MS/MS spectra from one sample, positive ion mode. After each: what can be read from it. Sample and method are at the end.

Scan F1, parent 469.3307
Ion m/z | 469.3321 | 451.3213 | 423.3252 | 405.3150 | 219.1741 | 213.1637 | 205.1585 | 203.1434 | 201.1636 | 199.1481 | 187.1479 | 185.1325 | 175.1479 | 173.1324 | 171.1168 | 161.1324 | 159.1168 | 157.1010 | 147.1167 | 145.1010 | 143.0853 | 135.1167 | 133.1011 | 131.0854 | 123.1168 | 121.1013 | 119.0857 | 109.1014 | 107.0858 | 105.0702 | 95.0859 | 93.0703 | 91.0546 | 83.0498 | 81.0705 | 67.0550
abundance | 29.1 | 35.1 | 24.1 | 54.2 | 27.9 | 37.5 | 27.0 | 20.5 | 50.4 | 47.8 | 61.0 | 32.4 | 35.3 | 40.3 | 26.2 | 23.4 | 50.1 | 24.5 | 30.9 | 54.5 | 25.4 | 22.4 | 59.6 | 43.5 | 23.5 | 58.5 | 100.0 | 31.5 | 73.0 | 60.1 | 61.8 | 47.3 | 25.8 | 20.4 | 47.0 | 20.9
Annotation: Ion C30H45O4+, likely [M+H]+ of C30H44O4; structure open. Class: Prenol lipids. CE 27.5.
Possible structures for C30H44O4 [M+H]+ (probability): CC1(C(=O)O)CCC2(C)CCC3(C)C(=C2C1)CC(=O)C1C2(C)CCC(=O)C(C)(C)C2CCC13C, p=8%; CC1(C)CCC23CCC4(C)C(CCC5C6(C)CC(=O)C(=O)C(C)(C)C6CCC54C)C2C1OC3=O, p=3%; none of these, p=89%
Assigned peaks: 67.0550 C5H7+; 81.0705 C6H9+; 83.0498 C5H7O+; 91.0546 C7H7+; 93.0703 C7H9+; 95.0859 C7H11+; 105.0702 C8H9+; 107.0858 C8H11+; 109.1014 C8H13+; 119.0857 C9H11+; 121.1013 C9H13+; 123.1168 C9H15+; 131.0854 C10H11+; 133.1011 C10H13+; 135.1167 C10H15+; 143.0853 C11H11+; 145.1010 C11H13+; 147.1167 C11H15+; 157.1010 C12H13+; 159.1168 C12H15+; 161.1324 C12H17+; 171.1168 C13H15+; 173.1324 C13H17+; 175.1479 C13H19+; 185.1325 C14H17+; 187.1479 C14H19+; 199.1481 C15H19+; 201.1636 C15H21+; 203.1434 C14H19O+; 205.1585 C14H21O+; 213.1637 C16H21+; 219.1741 C15H23O+; 405.3150 C29H41O+ (loss of CH2O2 + H2O); 423.3252 C29H43O2+ (loss of CH2O2); 451.3213 C30H43O3+ (loss of H2O); 469.3321 precursor

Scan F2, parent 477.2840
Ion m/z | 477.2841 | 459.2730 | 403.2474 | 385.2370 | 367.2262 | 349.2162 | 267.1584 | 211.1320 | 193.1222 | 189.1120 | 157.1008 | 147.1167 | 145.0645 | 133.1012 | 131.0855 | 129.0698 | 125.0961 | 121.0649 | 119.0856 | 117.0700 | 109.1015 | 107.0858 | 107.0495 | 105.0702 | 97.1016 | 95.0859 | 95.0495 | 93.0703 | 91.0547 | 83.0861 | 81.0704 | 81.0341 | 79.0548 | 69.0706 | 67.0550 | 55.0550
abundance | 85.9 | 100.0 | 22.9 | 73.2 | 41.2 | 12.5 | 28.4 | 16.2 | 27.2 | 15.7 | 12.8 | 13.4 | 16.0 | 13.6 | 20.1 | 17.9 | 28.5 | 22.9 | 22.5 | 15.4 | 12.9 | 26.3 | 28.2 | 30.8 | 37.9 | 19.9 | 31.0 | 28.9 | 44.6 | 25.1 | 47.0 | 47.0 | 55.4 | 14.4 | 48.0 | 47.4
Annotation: The ion is C27H41O7+. CE 27.5.
Assigned peaks: 55.0550 C4H7+; 67.0550 C5H7+; 69.0706 C5H9+; 79.0548 C6H7+; 81.0341 C5H5O+; 81.0704 C6H9+; 83.0861 C6H11+; 91.0547 C7H7+; 93.0703 C7H9+; 95.0495 C6H7O+; 95.0859 C7H11+; 97.1016 C7H13+; 105.0702 C8H9+; 107.0495 C7H7O+; 107.0858 C8H11+; 109.1015 C8H13+; 117.0700 C9H9+; 119.0856 C9H11+; 121.0649 C8H9O+; 125.0961 C8H13O+; 129.0698 C10H9+; 131.0855 C10H11+; 133.1012 C10H13+; 145.0645 C10H9O+; 147.1167 C11H15+; 157.1008 C12H13+; 189.1120 C9H17O4+; 193.1222 C12H17O2+; 267.1584 C15H23O4+; 349.2162 C24H29O2+; 367.2262 C24H31O3+; 385.2370 C24H33O4+ (loss of C3H8O3); 403.2474 C24H35O5+ (loss of C3H6O2); 459.2730 C27H39O6+ (loss of H2O); 477.2841 precursor

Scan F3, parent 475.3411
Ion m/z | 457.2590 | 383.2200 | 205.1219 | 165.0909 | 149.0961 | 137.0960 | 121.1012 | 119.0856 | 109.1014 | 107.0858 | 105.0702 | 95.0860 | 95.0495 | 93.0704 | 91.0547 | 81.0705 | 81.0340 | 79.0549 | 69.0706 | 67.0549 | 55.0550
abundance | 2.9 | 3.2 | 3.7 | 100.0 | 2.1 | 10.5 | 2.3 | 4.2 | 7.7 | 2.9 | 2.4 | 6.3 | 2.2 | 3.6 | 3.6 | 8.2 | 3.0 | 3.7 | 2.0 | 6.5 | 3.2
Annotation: The ion is C29H47O5+. Class: Prenol lipids. CE 27.5.
Assigned peaks: 67.0549 C5H7+; 81.0705 C6H9+; 95.0860 C7H11+; 109.1014 C8H13+; 119.0856 C9H11+; 137.0960 C9H13O+; 165.0909 C10H13O2+

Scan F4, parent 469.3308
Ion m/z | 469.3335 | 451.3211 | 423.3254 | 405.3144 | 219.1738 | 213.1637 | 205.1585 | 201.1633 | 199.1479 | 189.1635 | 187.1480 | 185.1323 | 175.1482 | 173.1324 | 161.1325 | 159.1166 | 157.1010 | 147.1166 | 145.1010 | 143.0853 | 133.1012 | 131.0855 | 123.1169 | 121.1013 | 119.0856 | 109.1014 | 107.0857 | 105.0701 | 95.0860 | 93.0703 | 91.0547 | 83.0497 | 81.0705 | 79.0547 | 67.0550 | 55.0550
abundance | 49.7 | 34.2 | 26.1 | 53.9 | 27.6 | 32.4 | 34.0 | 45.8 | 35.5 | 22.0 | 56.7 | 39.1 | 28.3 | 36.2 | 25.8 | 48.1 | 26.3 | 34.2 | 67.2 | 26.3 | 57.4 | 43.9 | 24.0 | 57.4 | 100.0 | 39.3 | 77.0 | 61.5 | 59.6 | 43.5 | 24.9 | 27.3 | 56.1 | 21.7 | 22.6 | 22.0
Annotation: Ion C30H45O4+, likely [M+H]+ of C30H44O4; structure open. Class: Prenol lipids. CE 27.5.
Possible structures for C30H44O4 [M+H]+ (probability): CC1(C(=O)O)CCC2(C)CCC3(C)C(=C2C1)CC(=O)C1C2(C)CCC(=O)C(C)(C)C2CCC13C, p=8%; CC1(C)CCC23CCC4(C)C(CCC5C6(C)CC(=O)C(=O)C(C)(C)C6CCC54C)C2C1OC3=O, p=3%; none of these, p=89%
Assigned peaks: 55.0550 C4H7+; 67.0550 C5H7+; 79.0547 C6H7+; 81.0705 C6H9+; 83.0497 C5H7O+; 91.0547 C7H7+; 93.0703 C7H9+; 95.0860 C7H11+; 105.0701 C8H9+; 107.0857 C8H11+; 109.1014 C8H13+; 119.0856 C9H11+; 121.1013 C9H13+; 123.1169 C9H15+; 131.0855 C10H11+; 133.1012 C10H13+; 143.0853 C11H11+; 145.1010 C11H13+; 147.1166 C11H15+; 157.1010 C12H13+; 159.1166 C12H15+; 161.1325 C12H17+; 173.1324 C13H17+; 175.1482 C13H19+; 185.1323 C14H17+; 187.1480 C14H19+; 189.1635 C14H21+; 199.1479 C15H19+; 201.1633 C15H21+; 205.1585 C14H21O+; 213.1637 C16H21+; 219.1738 C15H23O+; 405.3144 C29H41O+ (loss of CH2O2 + H2O); 423.3254 C29H43O2+ (loss of CH2O2); 451.3211 C30H43O3+ (loss of H2O); 469.3335 precursor

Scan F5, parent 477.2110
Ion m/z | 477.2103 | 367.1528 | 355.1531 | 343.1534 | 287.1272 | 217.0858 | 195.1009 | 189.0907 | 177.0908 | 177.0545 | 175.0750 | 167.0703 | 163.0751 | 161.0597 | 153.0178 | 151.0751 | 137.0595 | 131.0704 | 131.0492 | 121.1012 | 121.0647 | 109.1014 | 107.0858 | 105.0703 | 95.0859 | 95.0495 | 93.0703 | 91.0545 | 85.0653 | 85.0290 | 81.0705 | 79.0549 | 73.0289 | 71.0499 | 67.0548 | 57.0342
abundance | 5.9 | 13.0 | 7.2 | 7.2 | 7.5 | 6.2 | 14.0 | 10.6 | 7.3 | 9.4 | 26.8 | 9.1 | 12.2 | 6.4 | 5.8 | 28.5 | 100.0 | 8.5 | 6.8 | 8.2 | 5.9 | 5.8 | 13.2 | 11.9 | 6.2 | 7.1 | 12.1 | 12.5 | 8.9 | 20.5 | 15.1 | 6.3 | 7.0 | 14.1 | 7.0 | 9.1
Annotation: The ion is C25H33O9+. CE 27.5.
Assigned peaks: 57.0342 C3H5O+; 67.0548 C5H7+; 71.0499 C4H7O+; 73.0289 C3H5O2+; 79.0549 C6H7+; 81.0705 C6H9+; 85.0290 C4H5O2+; 85.0653 C5H9O+; 91.0545 C7H7+; 93.0703 C7H9+; 95.0495 C6H7O+; 95.0859 C7H11+; 105.0703 C8H9+; 107.0858 C8H11+; 109.1014 C8H13+; 121.0647 C8H9O+; 121.1012 C9H13+; 131.0492 C9H7O+; 131.0704 C6H11O3+; 137.0595 C8H9O2+; 151.0751 C9H11O2+; 153.0178 C7H5O4+; 161.0597 C10H9O2+; 163.0751 C10H11O2+; 167.0703 C9H11O3+; 175.0750 C11H11O2+; 177.0545 C10H9O3+; 177.0908 C11H13O2+; 189.0907 C12H13O2+; 195.1009 C11H15O3+; 217.0858 C13H13O3+; 287.1272 C17H19O4+; 343.1534 C20H23O5+; 477.2103 precursor

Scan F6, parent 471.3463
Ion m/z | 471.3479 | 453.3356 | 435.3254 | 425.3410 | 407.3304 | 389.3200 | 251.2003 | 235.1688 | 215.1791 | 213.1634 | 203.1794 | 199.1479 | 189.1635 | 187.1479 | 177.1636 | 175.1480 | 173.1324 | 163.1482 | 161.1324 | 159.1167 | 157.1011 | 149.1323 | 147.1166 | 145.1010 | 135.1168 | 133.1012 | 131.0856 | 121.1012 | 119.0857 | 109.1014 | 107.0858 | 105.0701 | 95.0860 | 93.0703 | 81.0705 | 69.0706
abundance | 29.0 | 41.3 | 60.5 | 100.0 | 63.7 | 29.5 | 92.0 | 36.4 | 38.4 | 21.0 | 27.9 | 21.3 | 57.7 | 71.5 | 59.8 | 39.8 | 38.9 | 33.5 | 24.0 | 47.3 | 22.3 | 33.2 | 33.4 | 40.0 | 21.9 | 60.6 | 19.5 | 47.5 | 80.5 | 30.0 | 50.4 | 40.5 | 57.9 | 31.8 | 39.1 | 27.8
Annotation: The ion is C30H47O4+. CE 27.5.
Assigned peaks: 69.0706 C5H9+; 81.0705 C6H9+; 93.0703 C7H9+; 95.0860 C7H11+; 105.0701 C8H9+; 107.0858 C8H11+; 109.1014 C8H13+; 119.0857 C9H11+; 121.1012 C9H13+; 131.0856 C10H11+; 133.1012 C10H13+; 135.1168 C10H15+; 145.1010 C11H13+; 147.1166 C11H15+; 149.1323 C11H17+; 157.1011 C12H13+; 159.1167 C12H15+; 161.1324 C12H17+; 163.1482 C12H19+; 173.1324 C13H17+; 175.1480 C13H19+; 177.1636 C13H21+; 187.1479 C14H19+; 189.1635 C14H21+; 199.1479 C15H19+; 203.1794 C15H23+; 213.1634 C16H21+; 215.1791 C16H23+; 235.1688 C15H23O2+; 251.2003 C16H27O2+; 389.3200 C29H41+ (loss of CH6O4); 407.3304 C29H43O+ (loss of CH2O2 + H2O); 425.3410 C29H45O2+ (loss of CH2O2); 435.3254 C30H43O2+ (loss of 2 H2O); 453.3356 C30H45O3+ (loss of H2O); 471.3479 precursor

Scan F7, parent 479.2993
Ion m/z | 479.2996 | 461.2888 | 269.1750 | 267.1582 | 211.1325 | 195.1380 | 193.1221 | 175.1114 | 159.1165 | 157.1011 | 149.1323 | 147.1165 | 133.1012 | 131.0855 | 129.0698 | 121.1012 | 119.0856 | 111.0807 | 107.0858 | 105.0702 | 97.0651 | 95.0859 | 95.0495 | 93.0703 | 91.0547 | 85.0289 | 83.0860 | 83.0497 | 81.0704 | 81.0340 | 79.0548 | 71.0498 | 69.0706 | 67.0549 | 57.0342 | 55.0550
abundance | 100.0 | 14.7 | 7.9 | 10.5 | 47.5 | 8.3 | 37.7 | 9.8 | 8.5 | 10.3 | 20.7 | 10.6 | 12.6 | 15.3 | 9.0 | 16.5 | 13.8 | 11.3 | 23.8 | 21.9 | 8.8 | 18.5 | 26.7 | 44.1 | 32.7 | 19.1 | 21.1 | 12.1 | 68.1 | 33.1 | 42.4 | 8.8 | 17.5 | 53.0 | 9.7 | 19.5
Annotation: The ion is C27H43O7+. CE 27.5.
Assigned peaks: 55.0550 C4H7+; 57.0342 C3H5O+; 67.0549 C5H7+; 69.0706 C5H9+; 71.0498 C4H7O+; 79.0548 C6H7+; 81.0340 C5H5O+; 81.0704 C6H9+; 83.0497 C5H7O+; 83.0860 C6H11+; 85.0289 C4H5O2+; 91.0547 C7H7+; 93.0703 C7H9+; 95.0495 C6H7O+; 95.0859 C7H11+; 97.0651 C6H9O+; 105.0702 C8H9+; 107.0858 C8H11+; 111.0807 C7H11O+; 119.0856 C9H11+; 121.1012 C9H13+; 129.0698 C10H9+; 131.0855 C10H11+; 133.1012 C10H13+; 147.1165 C11H15+; 149.1323 C11H17+; 157.1011 C12H13+; 159.1165 C12H15+; 175.1114 C12H15O+; 193.1221 C12H17O2+; 195.1380 C12H19O2+; 211.1325 C12H19O3+; 269.1750 C15H25O4+; 461.2888 C27H41O6+ (loss of H2O); 479.2996 precursor

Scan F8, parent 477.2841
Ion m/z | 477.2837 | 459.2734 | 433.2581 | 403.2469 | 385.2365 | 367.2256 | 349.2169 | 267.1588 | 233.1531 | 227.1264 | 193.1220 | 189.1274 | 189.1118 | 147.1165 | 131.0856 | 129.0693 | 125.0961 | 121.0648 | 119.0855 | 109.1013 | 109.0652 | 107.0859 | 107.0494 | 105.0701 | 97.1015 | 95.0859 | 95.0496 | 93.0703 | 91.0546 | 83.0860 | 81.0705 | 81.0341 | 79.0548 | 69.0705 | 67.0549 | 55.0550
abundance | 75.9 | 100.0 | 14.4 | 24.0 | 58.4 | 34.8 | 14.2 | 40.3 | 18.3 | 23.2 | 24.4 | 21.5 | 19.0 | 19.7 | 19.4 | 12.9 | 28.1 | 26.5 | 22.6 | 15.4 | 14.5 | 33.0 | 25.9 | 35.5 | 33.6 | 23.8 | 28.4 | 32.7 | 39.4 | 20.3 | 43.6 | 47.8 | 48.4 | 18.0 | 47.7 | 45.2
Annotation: The ion is C27H41O7+. CE 27.5.
Assigned peaks: 55.0550 C4H7+; 67.0549 C5H7+; 69.0705 C5H9+; 79.0548 C6H7+; 81.0341 C5H5O+; 81.0705 C6H9+; 83.0860 C6H11+; 91.0546 C7H7+; 93.0703 C7H9+; 95.0496 C6H7O+; 95.0859 C7H11+; 97.1015 C7H13+; 105.0701 C8H9+; 107.0494 C7H7O+; 107.0859 C8H11+; 109.0652 C7H9O+; 109.1013 C8H13+; 119.0855 C9H11+; 121.0648 C8H9O+; 125.0961 C8H13O+; 129.0693 C10H9+; 131.0856 C10H11+; 147.1165 C11H15+; 189.1118 C9H17O4+; 189.1274 C13H17O+; 193.1220 C12H17O2+; 233.1531 C15H21O2+; 267.1588 C15H23O4+; 349.2169 C24H29O2+; 385.2365 C24H33O4+ (loss of C3H8O3); 403.2469 C24H35O5+ (loss of C3H6O2); 433.2581 C25H37O6+ (loss of C2H4O); 459.2734 C27H39O6+ (loss of H2O); 477.2837 precursor

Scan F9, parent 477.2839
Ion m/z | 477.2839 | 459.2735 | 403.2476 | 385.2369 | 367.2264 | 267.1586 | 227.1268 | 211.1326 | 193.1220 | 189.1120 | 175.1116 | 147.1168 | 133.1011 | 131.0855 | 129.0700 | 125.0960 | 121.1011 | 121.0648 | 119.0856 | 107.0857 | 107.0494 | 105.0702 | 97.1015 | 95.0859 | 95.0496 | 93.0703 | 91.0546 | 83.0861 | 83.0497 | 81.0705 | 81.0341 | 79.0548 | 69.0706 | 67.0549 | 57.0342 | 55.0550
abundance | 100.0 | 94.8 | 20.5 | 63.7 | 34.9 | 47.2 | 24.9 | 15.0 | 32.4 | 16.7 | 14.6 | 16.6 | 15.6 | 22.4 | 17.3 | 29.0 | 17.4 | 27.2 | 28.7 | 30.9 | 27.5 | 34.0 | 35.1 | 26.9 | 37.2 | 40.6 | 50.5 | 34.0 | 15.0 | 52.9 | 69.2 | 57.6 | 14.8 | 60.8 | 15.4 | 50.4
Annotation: The ion is C27H41O7+. CE 27.5.
Assigned peaks: 55.0550 C4H7+; 57.0342 C3H5O+; 67.0549 C5H7+; 69.0706 C5H9+; 79.0548 C6H7+; 81.0341 C5H5O+; 81.0705 C6H9+; 83.0497 C5H7O+; 83.0861 C6H11+; 91.0546 C7H7+; 93.0703 C7H9+; 95.0496 C6H7O+; 95.0859 C7H11+; 97.1015 C7H13+; 105.0702 C8H9+; 107.0494 C7H7O+; 107.0857 C8H11+; 119.0856 C9H11+; 121.0648 C8H9O+; 121.1011 C9H13+; 125.0960 C8H13O+; 129.0700 C10H9+; 131.0855 C10H11+; 133.1011 C10H13+; 147.1168 C11H15+; 175.1116 C12H15O+; 189.1120 C9H17O4+; 193.1220 C12H17O2+; 211.1326 C12H19O3+; 267.1586 C15H23O4+; 367.2264 C24H31O3+; 385.2369 C24H33O4+ (loss of C3H8O3); 403.2476 C24H35O5+ (loss of C3H6O2); 459.2735 C27H39O6+ (loss of H2O); 477.2839 precursor

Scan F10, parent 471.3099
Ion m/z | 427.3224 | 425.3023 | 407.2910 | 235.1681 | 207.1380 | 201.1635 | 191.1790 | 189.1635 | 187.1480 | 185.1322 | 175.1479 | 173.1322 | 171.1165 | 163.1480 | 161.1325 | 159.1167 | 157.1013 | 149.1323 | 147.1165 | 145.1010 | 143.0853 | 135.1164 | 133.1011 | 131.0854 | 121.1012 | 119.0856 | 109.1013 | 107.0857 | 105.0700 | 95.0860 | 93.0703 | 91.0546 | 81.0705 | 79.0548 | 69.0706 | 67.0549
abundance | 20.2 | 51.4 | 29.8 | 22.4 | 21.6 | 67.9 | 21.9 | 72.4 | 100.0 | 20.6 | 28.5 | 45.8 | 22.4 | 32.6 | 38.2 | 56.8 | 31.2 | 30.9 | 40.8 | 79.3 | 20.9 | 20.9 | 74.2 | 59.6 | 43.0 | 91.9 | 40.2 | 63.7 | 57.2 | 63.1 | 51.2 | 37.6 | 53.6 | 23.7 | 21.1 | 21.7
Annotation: The ion is C29H43O5+. CE 27.5.
Assigned peaks: 67.0549 C5H7+; 69.0706 C5H9+; 79.0548 C6H7+; 81.0705 C6H9+; 91.0546 C7H7+; 93.0703 C7H9+; 95.0860 C7H11+; 105.0700 C8H9+; 107.0857 C8H11+; 109.1013 C8H13+; 119.0856 C9H11+; 121.1012 C9H13+; 131.0854 C10H11+; 133.1011 C10H13+; 135.1164 C10H15+; 143.0853 C11H11+; 145.1010 C11H13+; 147.1165 C11H15+; 149.1323 C11H17+; 157.1013 C12H13+; 159.1167 C12H15+; 161.1325 C12H17+; 163.1480 C12H19+; 171.1165 C13H15+; 173.1322 C13H17+; 175.1479 C13H19+; 185.1322 C14H17+; 187.1480 C14H19+; 189.1635 C14H21+; 191.1790 C14H23+; 201.1635 C15H21+; 207.1380 C13H19O2+; 427.3224 C28H43O3+ (loss of CO2)

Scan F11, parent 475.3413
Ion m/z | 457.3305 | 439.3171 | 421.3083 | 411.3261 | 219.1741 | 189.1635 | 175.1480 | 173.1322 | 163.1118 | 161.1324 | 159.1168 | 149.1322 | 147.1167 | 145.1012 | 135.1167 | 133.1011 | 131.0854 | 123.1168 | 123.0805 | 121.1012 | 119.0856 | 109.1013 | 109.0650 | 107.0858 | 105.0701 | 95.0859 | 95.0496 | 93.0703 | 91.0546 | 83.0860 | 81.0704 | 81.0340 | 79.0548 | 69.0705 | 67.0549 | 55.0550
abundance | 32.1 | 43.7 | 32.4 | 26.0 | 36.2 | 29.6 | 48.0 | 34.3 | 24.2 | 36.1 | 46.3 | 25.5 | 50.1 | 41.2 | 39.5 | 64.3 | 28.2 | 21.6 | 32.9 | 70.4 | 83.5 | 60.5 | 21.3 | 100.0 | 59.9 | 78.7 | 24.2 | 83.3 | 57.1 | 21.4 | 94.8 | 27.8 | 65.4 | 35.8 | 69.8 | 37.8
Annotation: Best ion formula, uncertain: C29H47O5+. CE 27.5.
Assigned peaks: 55.0550 C4H7+; 67.0549 C5H7+; 69.0705 C5H9+; 79.0548 C6H7+; 81.0340 C5H5O+; 81.0704 C6H9+; 83.0860 C6H11+; 91.0546 C7H7+; 93.0703 C7H9+; 95.0496 C6H7O+; 95.0859 C7H11+; 105.0701 C8H9+; 107.0858 C8H11+; 109.0650 C7H9O+; 109.1013 C8H13+; 119.0856 C9H11+; 121.1012 C9H13+; 123.0805 C8H11O+; 123.1168 C9H15+; 131.0854 C10H11+; 133.1011 C10H13+; 135.1167 C10H15+; 145.1012 C11H13+; 147.1167 C11H15+; 149.1322 C11H17+; 159.1168 C12H15+; 161.1324 C12H17+; 163.1118 C11H15O+; 173.1322 C13H17+; 175.1480 C13H19+; 189.1635 C14H21+; 219.1741 C15H23O+; 411.3261 C28H43O2+ (loss of CH2O2 + H2O); 457.3305 C29H45O4+ (loss of H2O)

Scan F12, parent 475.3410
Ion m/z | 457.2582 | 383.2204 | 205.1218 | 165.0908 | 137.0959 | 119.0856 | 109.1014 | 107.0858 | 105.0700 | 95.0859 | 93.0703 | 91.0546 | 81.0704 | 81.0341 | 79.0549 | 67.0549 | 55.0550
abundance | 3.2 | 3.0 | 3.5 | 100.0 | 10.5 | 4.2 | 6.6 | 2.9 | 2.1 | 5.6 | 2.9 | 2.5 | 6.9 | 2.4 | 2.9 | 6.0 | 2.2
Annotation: The ion is C29H47O5+. Class: Prenol lipids. CE 27.5.
Assigned peaks: 67.0549 C5H7+; 81.0704 C6H9+; 95.0859 C7H11+; 109.1014 C8H13+; 119.0856 C9H11+; 137.0959 C9H13O+; 165.0908 C10H13O2+

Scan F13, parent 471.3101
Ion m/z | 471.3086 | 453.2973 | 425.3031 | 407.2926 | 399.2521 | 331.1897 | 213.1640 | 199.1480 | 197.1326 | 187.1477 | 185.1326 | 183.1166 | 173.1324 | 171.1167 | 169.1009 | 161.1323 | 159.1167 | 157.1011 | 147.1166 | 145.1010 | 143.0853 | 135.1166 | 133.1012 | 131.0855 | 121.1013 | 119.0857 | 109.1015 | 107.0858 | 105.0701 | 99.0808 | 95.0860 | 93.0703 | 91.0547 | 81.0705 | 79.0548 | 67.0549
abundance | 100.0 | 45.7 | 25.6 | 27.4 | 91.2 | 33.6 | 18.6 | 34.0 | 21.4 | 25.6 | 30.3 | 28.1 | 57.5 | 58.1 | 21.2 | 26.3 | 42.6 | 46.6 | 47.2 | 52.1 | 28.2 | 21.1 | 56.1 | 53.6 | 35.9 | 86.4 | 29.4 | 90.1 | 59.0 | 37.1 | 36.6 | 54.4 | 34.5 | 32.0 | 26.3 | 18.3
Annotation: The ion is C29H43O5+. CE 27.5.
Assigned peaks: 67.0549 C5H7+; 79.0548 C6H7+; 81.0705 C6H9+; 91.0547 C7H7+; 93.0703 C7H9+; 95.0860 C7H11+; 99.0808 C6H11O+; 105.0701 C8H9+; 107.0858 C8H11+; 109.1015 C8H13+; 119.0857 C9H11+; 121.1013 C9H13+; 131.0855 C10H11+; 133.1012 C10H13+; 135.1166 C10H15+; 143.0853 C11H11+; 145.1010 C11H13+; 147.1166 C11H15+; 157.1011 C12H13+; 159.1167 C12H15+; 161.1323 C12H17+; 169.1009 C13H13+; 171.1167 C13H15+; 173.1324 C13H17+; 183.1166 C14H15+; 185.1326 C14H17+; 187.1477 C14H19+; 197.1326 C15H17+; 199.1480 C15H19+; 213.1640 C16H21+; 331.1897 C20H27O4+; 399.2521 C25H35O4+ (loss of C4H8O); 471.3086 precursor

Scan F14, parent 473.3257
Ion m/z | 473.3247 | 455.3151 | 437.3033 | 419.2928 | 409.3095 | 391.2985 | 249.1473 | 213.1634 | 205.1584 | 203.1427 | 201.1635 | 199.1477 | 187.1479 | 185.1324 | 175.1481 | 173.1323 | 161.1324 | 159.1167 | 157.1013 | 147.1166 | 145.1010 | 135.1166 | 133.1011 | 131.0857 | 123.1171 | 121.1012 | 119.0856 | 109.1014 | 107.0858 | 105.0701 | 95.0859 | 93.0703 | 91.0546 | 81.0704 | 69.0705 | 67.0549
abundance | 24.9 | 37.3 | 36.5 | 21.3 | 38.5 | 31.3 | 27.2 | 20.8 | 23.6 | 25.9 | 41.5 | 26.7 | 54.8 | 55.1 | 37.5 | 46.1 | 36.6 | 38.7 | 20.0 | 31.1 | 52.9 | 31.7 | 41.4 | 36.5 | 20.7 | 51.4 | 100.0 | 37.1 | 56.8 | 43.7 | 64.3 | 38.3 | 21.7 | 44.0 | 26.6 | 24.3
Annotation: Ion C29H45O5+, likely [M+H]+ of C29H44O5; structure open. CE 27.5.
Assigned peaks: 67.0549 C5H7+; 69.0705 C5H9+; 81.0704 C6H9+; 91.0546 C7H7+; 93.0703 C7H9+; 95.0859 C7H11+; 105.0701 C8H9+; 107.0858 C8H11+; 109.1014 C8H13+; 119.0856 C9H11+; 121.1012 C9H13+; 123.1171 C9H15+; 131.0857 C10H11+; 133.1011 C10H13+; 135.1166 C10H15+; 145.1010 C11H13+; 147.1166 C11H15+; 157.1013 C12H13+; 159.1167 C12H15+; 161.1324 C12H17+; 173.1323 C13H17+; 175.1481 C13H19+; 185.1324 C14H17+; 187.1479 C14H19+; 199.1477 C15H19+; 201.1635 C15H21+; 203.1427 C14H19O+; 205.1584 C14H21O+; 213.1634 C16H21+; 409.3095 C28H41O2+ (loss of CH2O2 + H2O); 455.3151 C29H43O4+ (loss of H2O); 473.3247 precursor

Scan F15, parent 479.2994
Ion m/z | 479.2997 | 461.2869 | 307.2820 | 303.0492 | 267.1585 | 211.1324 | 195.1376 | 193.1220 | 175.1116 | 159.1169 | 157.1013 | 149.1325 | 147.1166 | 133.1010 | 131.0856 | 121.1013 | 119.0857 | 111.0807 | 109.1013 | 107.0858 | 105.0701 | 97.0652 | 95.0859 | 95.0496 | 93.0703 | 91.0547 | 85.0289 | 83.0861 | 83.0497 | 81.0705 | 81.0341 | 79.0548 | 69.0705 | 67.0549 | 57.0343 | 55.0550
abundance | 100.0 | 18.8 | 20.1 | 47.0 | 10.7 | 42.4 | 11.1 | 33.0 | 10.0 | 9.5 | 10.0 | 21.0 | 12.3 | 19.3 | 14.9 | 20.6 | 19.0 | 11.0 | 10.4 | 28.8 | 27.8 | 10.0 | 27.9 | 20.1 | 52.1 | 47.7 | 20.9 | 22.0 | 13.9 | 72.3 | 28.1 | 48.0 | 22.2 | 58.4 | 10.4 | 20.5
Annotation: The ion is C27H43O7+. CE 27.5.
Assigned peaks: 55.0550 C4H7+; 57.0343 C3H5O+; 67.0549 C5H7+; 69.0705 C5H9+; 79.0548 C6H7+; 81.0341 C5H5O+; 81.0705 C6H9+; 83.0497 C5H7O+; 83.0861 C6H11+; 85.0289 C4H5O2+; 91.0547 C7H7+; 93.0703 C7H9+; 95.0496 C6H7O+; 95.0859 C7H11+; 97.0652 C6H9O+; 105.0701 C8H9+; 107.0858 C8H11+; 109.1013 C8H13+; 111.0807 C7H11O+; 119.0857 C9H11+; 121.1013 C9H13+; 131.0856 C10H11+; 133.1010 C10H13+; 147.1166 C11H15+; 149.1325 C11H17+; 157.1013 C12H13+; 159.1169 C12H15+; 175.1116 C12H15O+; 193.1220 C12H17O2+; 195.1376 C12H19O2+; 211.1324 C12H19O3+; 267.1585 C15H23O4+; 479.2997 precursor

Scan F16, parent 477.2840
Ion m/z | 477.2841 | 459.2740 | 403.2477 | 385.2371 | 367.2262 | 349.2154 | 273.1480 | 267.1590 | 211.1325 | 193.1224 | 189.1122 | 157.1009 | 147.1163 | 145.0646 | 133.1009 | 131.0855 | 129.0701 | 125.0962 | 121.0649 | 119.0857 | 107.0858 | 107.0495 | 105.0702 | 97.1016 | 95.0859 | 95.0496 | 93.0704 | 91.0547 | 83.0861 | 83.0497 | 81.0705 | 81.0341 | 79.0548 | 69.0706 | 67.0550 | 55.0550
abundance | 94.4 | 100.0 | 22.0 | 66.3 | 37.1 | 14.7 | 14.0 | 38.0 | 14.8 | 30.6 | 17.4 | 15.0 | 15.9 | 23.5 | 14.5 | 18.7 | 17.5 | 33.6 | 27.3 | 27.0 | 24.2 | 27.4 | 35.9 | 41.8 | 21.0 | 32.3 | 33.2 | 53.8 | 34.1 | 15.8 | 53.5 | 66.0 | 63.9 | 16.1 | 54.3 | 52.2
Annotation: The ion is C27H41O7+. CE 27.5.
Assigned peaks: 55.0550 C4H7+; 67.0550 C5H7+; 69.0706 C5H9+; 79.0548 C6H7+; 81.0341 C5H5O+; 81.0705 C6H9+; 83.0497 C5H7O+; 83.0861 C6H11+; 91.0547 C7H7+; 93.0704 C7H9+; 95.0496 C6H7O+; 95.0859 C7H11+; 97.1016 C7H13+; 105.0702 C8H9+; 107.0495 C7H7O+; 107.0858 C8H11+; 119.0857 C9H11+; 121.0649 C8H9O+; 125.0962 C8H13O+; 129.0701 C10H9+; 131.0855 C10H11+; 133.1009 C10H13+; 145.0646 C10H9O+; 147.1163 C11H15+; 157.1009 C12H13+; 189.1122 C9H17O4+; 193.1224 C12H17O2+; 211.1325 C12H19O3+; 267.1590 C15H23O4+; 273.1480 C17H21O3+; 349.2154 C24H29O2+; 367.2262 C24H31O3+; 385.2371 C24H33O4+ (loss of C3H8O3); 403.2477 C24H35O5+ (loss of C3H6O2); 459.2740 C27H39O6+ (loss of H2O); 477.2841 precursor

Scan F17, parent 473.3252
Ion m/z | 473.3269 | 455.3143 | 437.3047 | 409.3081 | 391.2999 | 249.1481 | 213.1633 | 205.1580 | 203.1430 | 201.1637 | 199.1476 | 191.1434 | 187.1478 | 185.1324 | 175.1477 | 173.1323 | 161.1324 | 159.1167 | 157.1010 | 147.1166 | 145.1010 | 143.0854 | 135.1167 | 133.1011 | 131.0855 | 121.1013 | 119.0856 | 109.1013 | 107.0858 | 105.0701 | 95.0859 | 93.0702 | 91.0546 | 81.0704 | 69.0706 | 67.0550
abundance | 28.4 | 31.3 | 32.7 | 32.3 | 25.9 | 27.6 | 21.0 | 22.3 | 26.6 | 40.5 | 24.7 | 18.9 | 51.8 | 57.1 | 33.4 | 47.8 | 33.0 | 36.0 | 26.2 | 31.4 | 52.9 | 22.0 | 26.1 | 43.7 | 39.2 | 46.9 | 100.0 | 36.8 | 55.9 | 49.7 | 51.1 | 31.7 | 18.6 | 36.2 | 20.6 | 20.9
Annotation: The ion is C29H45O5+. CE 27.5.
Assigned peaks: 67.0550 C5H7+; 69.0706 C5H9+; 81.0704 C6H9+; 91.0546 C7H7+; 93.0702 C7H9+; 95.0859 C7H11+; 105.0701 C8H9+; 107.0858 C8H11+; 109.1013 C8H13+; 119.0856 C9H11+; 121.1013 C9H13+; 131.0855 C10H11+; 133.1011 C10H13+; 135.1167 C10H15+; 143.0854 C11H11+; 145.1010 C11H13+; 147.1166 C11H15+; 157.1010 C12H13+; 159.1167 C12H15+; 161.1324 C12H17+; 173.1323 C13H17+; 175.1477 C13H19+; 185.1324 C14H17+; 187.1478 C14H19+; 191.1434 C13H19O+; 199.1476 C15H19+; 201.1637 C15H21+; 203.1430 C14H19O+; 205.1580 C14H21O+; 213.1633 C16H21+; 249.1481 C15H21O3+; 391.2999 C28H39O+ (loss of CH6O4); 437.3047 C29H41O3+ (loss of 2 H2O); 473.3269 precursor

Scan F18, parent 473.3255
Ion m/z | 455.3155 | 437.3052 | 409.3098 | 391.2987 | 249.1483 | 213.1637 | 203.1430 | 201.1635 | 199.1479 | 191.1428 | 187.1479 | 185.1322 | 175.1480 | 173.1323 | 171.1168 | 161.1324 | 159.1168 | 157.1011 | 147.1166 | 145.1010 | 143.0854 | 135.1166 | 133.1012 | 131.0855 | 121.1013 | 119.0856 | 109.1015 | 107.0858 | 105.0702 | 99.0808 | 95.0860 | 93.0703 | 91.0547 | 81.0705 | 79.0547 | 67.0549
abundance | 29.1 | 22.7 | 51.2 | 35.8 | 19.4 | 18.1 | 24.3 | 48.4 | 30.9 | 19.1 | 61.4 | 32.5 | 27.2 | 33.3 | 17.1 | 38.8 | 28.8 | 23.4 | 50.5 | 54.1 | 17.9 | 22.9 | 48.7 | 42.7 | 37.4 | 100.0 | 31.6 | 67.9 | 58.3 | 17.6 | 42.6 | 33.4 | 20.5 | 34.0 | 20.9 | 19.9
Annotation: Ion C29H45O5+, likely [M+H]+ of C29H44O5; structure open. CE 27.5.
Assigned peaks: 67.0549 C5H7+; 79.0547 C6H7+; 81.0705 C6H9+; 91.0547 C7H7+; 93.0703 C7H9+; 95.0860 C7H11+; 99.0808 C6H11O+; 105.0702 C8H9+; 107.0858 C8H11+; 109.1015 C8H13+; 119.0856 C9H11+; 121.1013 C9H13+; 131.0855 C10H11+; 133.1012 C10H13+; 135.1166 C10H15+; 143.0854 C11H11+; 145.1010 C11H13+; 147.1166 C11H15+; 157.1011 C12H13+; 159.1168 C12H15+; 161.1324 C12H17+; 171.1168 C13H15+; 173.1323 C13H17+; 175.1480 C13H19+; 185.1322 C14H17+; 187.1479 C14H19+; 191.1428 C13H19O+; 199.1479 C15H19+; 201.1635 C15H21+; 203.1430 C14H19O+; 213.1637 C16H21+; 249.1483 C15H21O3+; 391.2987 C28H39O+ (loss of CH6O4); 409.3098 C28H41O2+ (loss of CH2O2 + H2O); 437.3052 C29H41O3+ (loss of 2 H2O); 455.3155 C29H43O4+ (loss of H2O)

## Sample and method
Source given for the study: Quercus aliena var. acutiserrata
MS platform: Q Exactive
Project: Reference metabolome of Quercus aliena var. acutiserrata, several tissues, redundant spectra removed
